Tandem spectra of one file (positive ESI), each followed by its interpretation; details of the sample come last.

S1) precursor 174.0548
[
81.070,13
85.065,5
89.964,6
100.076,6
109.065,16
127.075,7
137.060,13
146.060,100 C9H8NO+
156.102,9
174.055,56 C10H8NO2+ precursor
]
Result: Ion C10H8NO2+, likely [M+H]+ of C10H7NO2; structure open. (p = 0.97). Observed at 1.1 min.
Possible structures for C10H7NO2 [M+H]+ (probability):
2-quinolinecarboxylic acid, O=C(O)c1ccc2ccccc2n1, p=21%
other, p=79%

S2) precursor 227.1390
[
114.066,27
125.071,84 C6H9N2O+
145.101,9
151.039,57
152.042,18
153.066,17 C7H9N2O2+
163.112,11
209.129,100 C11H17N2O2+
210.076,13
227.138,16 C11H19N2O3+ precursor
]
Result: Ion C11H19N2O3+, likely [M+H]+ of C11H18N2O3; structure open. (p = 0.91). Observed at 1.2 min.
Possible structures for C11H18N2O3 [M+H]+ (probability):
cyclo(2-Hydroxy-Pro-Leu), CC(C)CC1NC(=O)C2(O)CCCN2C1=O, p=7%
Cyclo-(L-Pro-4-OH-Leu), CC(C)(O)CC1NC(=O)C2CCCN2C1=O, p=6%
other, p=87%

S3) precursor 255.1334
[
82.065,25 C5H8N+
84.081,77 C5H10N+
126.091,33 C7H12NO+
149.107,13 C9H13N2+
150.091,43 C9H12NO+
167.118,100 C9H15N2O+
209.128,68 C11H17N2O2+
213.123,16 C10H17N2O3+
237.123,16 C12H17N2O3+
255.135,13 C12H19N2O4+ precursor
]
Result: Ion C12H19N2O4+, likely [M+H]+ of C12H18N2O4; structure open. Likely class: Carboxylic acids and derivatives. (p = 0.87). Observed at 1.0 min.
Possible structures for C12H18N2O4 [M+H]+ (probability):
2-acetamido-6-(5-oxo-2H-pyrrol-1-yl)hexanoic acid, CC(=O)NC(CCCCN1CC=CC1=O)C(=O)O, p=31%
CC#CC(=O)NCCCCC(NC(C)=O)C(=O)O (in silico), p=3%
other, p=66%

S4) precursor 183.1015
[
105.033,100 C7H5O+
106.037,59
107.039,69
108.045,23
109.028,65 C6H5O2+
113.964,13
119.086,14 C9H11+
123.080,17 C8H11O+
137.096,23 C9H13O+
165.091,13 C10H13O2+
]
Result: Ion C10H15O3+, likely [M+H]+ of C10H14O3; structure open. (p = 0.92). Observed at 1.3 min.

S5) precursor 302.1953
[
60.081,9 C3H10N+
81.070,25 C6H9+
85.028,100 C4H5O2+
95.085,34 C7H11+
123.080,18 C8H11O+
130.050,12 C5H8NO3+
137.060,10 C8H9O2+
141.091,11 C8H13O2+
225.112,11 C12H17O4+
302.195,52 C15H28NO5+ precursor
]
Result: acylcarnitine; CAR 8:1;O; C15H27NO5; [M+H]+. Only the carbons, unsaturation and extra oxygens of the chain are known. Observed at 1.3 min.

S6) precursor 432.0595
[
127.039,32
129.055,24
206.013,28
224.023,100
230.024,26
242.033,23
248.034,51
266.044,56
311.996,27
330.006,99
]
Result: No annotation. Observed at 1.1 min.

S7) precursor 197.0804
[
95.085,20 C7H11+
105.070,39 C8H9+
109.065,34 C7H9O+
121.028,58 C7H5O2+
123.080,37 C8H11O+
133.065,34 C9H9O+
137.060,65 C8H9O2+
150.091,26
151.075,100 C9H11O2+
151.087,29
]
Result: Ion C10H13O4+, likely [M+H]+ of C10H12O4; structure open. (p = 0.96). Observed at 1.0 min.

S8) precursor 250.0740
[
61.040,63
76.022,49 C2H6NS+
118.032,53 C4H8NOS+
119.016,42 C4H7O2S+
129.055,59 C6H9O3+
137.060,100 C8H9O2+
144.048,85 C6H10NOS+
155.070,57 C8H11O3+
204.069,48 C8H14NO3S+
233.084,47
]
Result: Ion C9H16NO5S+, likely [M+H]+ of C9H15NO5S; structure open. (p = 0.99). Observed at 1.0 min.
Possible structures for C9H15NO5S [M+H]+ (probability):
CC(=O)NC(CSCC(C)C(=O)O)C(=O)O, p=16%
3-[(2R)-2-acetamido-2-carboxyethyl]sulfanylbutanoic acid, CC(=O)NC(CSC(C)CC(=O)O)C(=O)O, p=10%
other, p=74%

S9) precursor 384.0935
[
61.040,9
84.081,15 C5H10N+
85.028,9 C4H5O2+
100.076,7 C5H10NO+
127.123,10
141.018,9 C6H5O4+
162.055,100 C9H8NO2+
190.050,25 C10H8NO3+
208.061,32 C10H10NO4+
208.133,7
]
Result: Ion C16H18NO10+, likely [M+H]+ of C16H17NO10; structure open. Likely class: Organooxygen compounds. (p = 0.95). Observed at 1.1 min.

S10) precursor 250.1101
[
76.022,22 C2H6NS+
109.065,15 C7H9O+
118.032,24 C4H8NOS+
119.016,18 C4H7O2S+
137.060,100 C8H9O2+
144.048,33 C6H10NOS+
155.070,39 C8H11O3+
173.081,35 C8H13O4+
204.069,22 C8H14NO3S+
233.084,53 C10H17O4S+
]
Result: Ion formula probably C10H20NO4S+. (p = 0.81). Observed at 1.1 min.

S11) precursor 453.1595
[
70.029,35 C3H4NO+
114.066,44 C4H8N3O+
120.081,100 C8H10N+
127.050,45 C5H7N2O2+
145.061,45 C5H9N2O3+
166.086,77 C9H12NO2+
173.056,85 C6H9N2O4+
277.155,35 C15H21N2O3+
281.113,32 C13H17N2O5+
288.082,58 C10H14N3O7+
]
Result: Ion C19H25N4O9+, likely [M+H]+ of C19H24N4O9; structure open. (p = 0.99). Observed at 1.2 min.
Possible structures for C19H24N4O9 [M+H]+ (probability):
NCC(=O)NC(CC(=O)O)C(=O)NC(CC(=O)O)C(=O)NC(Cc1ccccc1)C(=O)O (in silico), p=7%
NC(CC(=O)O)C(=O)NCC(=O)NC(CC(=O)O)C(=O)NC(Cc1ccccc1)C(=O)O (in silico), p=4%
other, p=89%

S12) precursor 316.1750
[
60.081,16 C3H10N+
81.070,11 C6H9+
85.028,100 C4H5O2+
86.096,10 C5H12N+
109.065,16 C7H9O+
137.060,30 C8H9O2+
155.070,32 C8H11O3+
215.023,11
216.123,24 C10H18NO4+
316.175,77 C15H26NO6+ precursor
]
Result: Fragments are those of a acylcarnitine. Mass fits CAR 8:2;O2, C15H25NO6, as [M+H]+. Observed at 1.2 min.

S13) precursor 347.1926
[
60.045,19 C2H6NO+
84.044,13 C4H6NO+
85.028,34 C4H5O2+
86.096,32 C5H12N+
102.091,12 C5H12NO+
106.050,100 C3H8NO3+
153.055,13 C8H9O3+
197.128,46 C10H17N2O2+
225.123,14 C11H17N2O3+
312.154,15 C14H22N3O5+
]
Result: Ion C14H27N4O6+, likely [M+NH4]+ of C14H23N3O6; structure open. (p = 0.97). Observed at 1.1 min.
Possible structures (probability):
Gln-Ile-Ser, CCC(C)C(NC(=O)C(N)CCC(N)=O)C(=O)NC(CO)C(=O)O as [M+H]+, p=5%
Gln-Leu-Ser, CC(C)CC(NC(=O)C(N)CCC(N)=O)C(=O)NC(CO)C(=O)O as [M+H]+, p=5%
CC(C)CC(NC(=O)C1CCC(=O)N1)C(=O)NC(CO)C(=O)O as [M+NH4]+ (in silico), p=4%
other, p=86%

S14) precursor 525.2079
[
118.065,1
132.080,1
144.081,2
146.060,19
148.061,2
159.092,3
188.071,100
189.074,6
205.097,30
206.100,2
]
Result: Unassigned. Observed at 0.9 min.

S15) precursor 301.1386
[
81.070,32 C6H9+
84.044,85 C4H6NO+
109.065,44 C7H9O+
127.075,41 C7H11O2+
129.066,54 C5H9N2O2+
130.050,92 C5H8NO3+
137.060,100 C8H9O2+
147.076,31 C5H11N2O3+
154.086,46 C8H12NO2+
172.097,84 C8H14NO3+
]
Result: Ion C13H21N2O6+, likely [M+H]+ of C13H20N2O6; structure open. Likely class: Carboxylic acids and derivatives. (p = 0.94). Observed at 0.9 min.

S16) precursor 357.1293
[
132.044,21 C8H6NO+
141.018,7 C6H5O4+
163.086,8 C9H11N2O+
164.071,100 C9H10NO2+
176.071,11 C10H10NO2+
181.097,9 C9H13N2O2+
188.071,9 C11H10NO2+
206.081,6 C11H12NO3+
229.073,13 C13H11NO3+•
260.092,5 C14H14NO4+
]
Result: Ion C15H21N2O8+, likely [M+NH4]+ of C15H17NO8; structure open. (p = 0.99). Observed at 1.1 min.
Possible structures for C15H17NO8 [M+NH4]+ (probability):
6-Hydroxy-5-methoxyindole glucuronide, COc1cc2cc[nH]c2cc1OC1OC(C(=O)O)C(O)C(O)C1O, p=11%
5-Hydroxy-6-methoxyindole glucuronide, COc1cc2[nH]ccc2cc1OC1OC(C(=O)O)C(O)C(O)C1O, p=4%
other, p=85%

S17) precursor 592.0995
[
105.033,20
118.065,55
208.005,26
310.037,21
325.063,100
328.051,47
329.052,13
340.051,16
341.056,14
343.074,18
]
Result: Unknown. Observed at 1.3 min.

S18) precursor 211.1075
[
70.065,23 C4H8N+
81.034,7 C5H5O+
86.060,11 C4H8NO+
98.060,4 C5H8NO+
105.033,4 C7H5O+
114.055,7 C5H8NO2+
165.055,4 C9H9O3+
168.946,4
193.097,5 C10H13N2O2+
211.108,100 C10H15N2O3+ precursor
]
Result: Ion formula C10H15N2O3+; adduct and structure open. (p = 0.99). Observed at 1.1 min.

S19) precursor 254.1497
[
81.034,11
100.076,8 C5H10NO+
110.071,100 C5H8N3+
156.077,81 C6H10N3O2+
169.134,11 C9H17N2O+
188.071,11
190.122,9
208.145,16 C11H18N3O+
209.129,9 C11H17N2O2+
236.126,21
]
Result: Level 3: C12H19N3O3 | [M+H]+ | CCCCCC(=O)NC(Cc1c[nH]cn1)C(=O)O or isomer. Observed at 1.2 min.

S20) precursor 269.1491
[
61.040,22
81.070,24 C6H9+
84.044,48 C4H6NO+
85.029,37 C4H5O2+
95.085,38 C7H11+
123.080,43 C8H11O+
130.050,100 C5H8NO3+
136.075,22 C8H10NO+
164.107,48 C10H14NO+
269.150,37 C13H21N2O4+ precursor
]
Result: Ion C13H21N2O4+, likely [M+H]+ of C13H20N2O4; structure open. (p = 0.79). Observed at 1.0 min.

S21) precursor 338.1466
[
81.070,13 C6H9+
85.065,22 C5H9O+
109.065,17 C7H9O+
114.066,4
120.081,26
127.075,100 C7H11O2+
141.018,5 C6H5O4+
162.055,8 C9H8NO2+
166.086,4 C9H12NO2+
235.108,16
]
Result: Ion formula C13H24NO9+; adduct and structure open. (p = 0.95). Observed at 0.9 min.

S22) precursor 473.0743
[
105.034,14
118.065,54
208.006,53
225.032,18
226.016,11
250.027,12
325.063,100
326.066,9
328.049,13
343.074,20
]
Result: No confident match or formula. Observed at 1.3 min.

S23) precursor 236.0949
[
69.070,48 C5H9+
84.044,31 C4H6NO+
88.039,29 C3H6NO2+
97.065,24 C6H9O+
105.000,31 C3H5O2S+
115.075,62 C6H11O2+
130.050,100 C5H8NO3+
131.052,100 C6H11OS+
177.058,86 C7H13O3S+
190.086,27
]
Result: Ion C9H18NO4S+, likely [M+H]+ of C9H17NO4S; structure open. (p = 0.96). Observed at 1.0 min.
Possible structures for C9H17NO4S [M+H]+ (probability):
2-acetamido-3-(4-hydroxybutan-2-ylsulfanyl)propanoic acid, CC(=O)NC(CSC(C)CCO)C(=O)O, p=12%
CC(=O)NC(CSCC(C)CO)C(=O)O, p=5%
other, p=83%

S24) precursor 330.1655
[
60.045,33 C2H6NO+
84.044,21 C4H6NO+
86.096,54 C5H12N+
88.039,11 C3H6NO2+
106.050,100 C3H8NO3+
116.071,18 C5H10NO2+
168.066,8 C8H10NO3+
197.128,53 C10H17N2O2+
225.124,9 C11H17N2O3+
312.154,8 C14H22N3O5+
]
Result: Ion formula C14H24N3O6+; adduct and structure open. (p = 0.97). Observed at 1.0 min.

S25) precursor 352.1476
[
128.032,46 C3H7NNaO3+
141.091,11 C8H13O2+
151.075,27 C9H11O2+
177.102,10 C10H13N2O+
219.111,12 C10H16N2NaO2+
224.023,30
247.105,30 C11H16N2NaO3+
266.044,10
334.136,11 C14H21N3NaO5+
352.148,100 C14H23N3NaO6+ precursor
]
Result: Ion C14H23N3NaO6+, likely [M+Na]+ of C14H23N3O6; structure open. (p = 0.91). Observed at 1.1 min.

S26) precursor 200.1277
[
93.070,45 C7H9+
95.085,43 C7H11+
109.101,47 C8H13+
135.080,44 C9H11O+
137.096,78 C9H13O+
140.107,92
153.139,45
154.086,51 C8H12NO2+
154.123,100 C9H16NO+
165.091,42 C10H13O2+
]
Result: Ion formula C10H18NO3+; adduct and structure open. (p = 1.00). Observed at 1.1 min.

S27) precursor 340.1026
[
85.029,5 C4H5O2+
114.066,7
127.075,4 C7H11O2+
132.044,37 C8H6NO+
163.039,10 C9H7O3+
164.071,100 C9H10NO2+
176.071,10 C10H10NO2+
188.070,5 C11H10NO2+
206.081,7 C11H12NO3+
229.073,6
]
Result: Ion C15H18NO8+, likely [M+H]+ of C15H17NO8; structure open. (p = 0.99). Observed at 1.2 min.

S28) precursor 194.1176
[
58.066,8 C3H8N+
59.050,6 C3H7O+
61.040,7
105.070,6 C8H9+
120.044,28 C7H6NO+
128.107,5 C7H14NO+
133.076,6
135.044,22 C8H7O2+
153.055,12
194.117,100 C11H16NO2+ precursor
]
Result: Ion C11H16NO2+, likely [M+H]+ of C11H15NO2; structure open. (p = 0.91). Observed at 1.0 min.
Possible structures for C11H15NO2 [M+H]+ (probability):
3,4-Methylenedioxy-N-methylamphetamine (MDMA), CNC(C)Cc1ccc2c(c1)OCO2, p=11%
other, p=89%

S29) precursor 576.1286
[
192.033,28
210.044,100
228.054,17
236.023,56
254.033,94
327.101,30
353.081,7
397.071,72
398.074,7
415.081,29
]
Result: Unassigned. Observed at 1.3 min.

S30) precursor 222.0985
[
61.040,1
105.033,11
106.037,1
137.071,1
147.044,2
163.003,1
165.065,100 C6H7N5O+•
166.073,13 C6H8N5O+
194.092,4
222.099,35 C9H12N5O2+ precursor
]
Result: Ion formula C9H12N5O2+; adduct and structure open. (p = 0.93). Observed at 1.3 min.

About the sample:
Sample origin: Homo sapiens
Instrument: Q Exactive
Sample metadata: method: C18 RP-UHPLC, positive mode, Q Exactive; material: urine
Data set: IIN - Seed Urine Data
Repository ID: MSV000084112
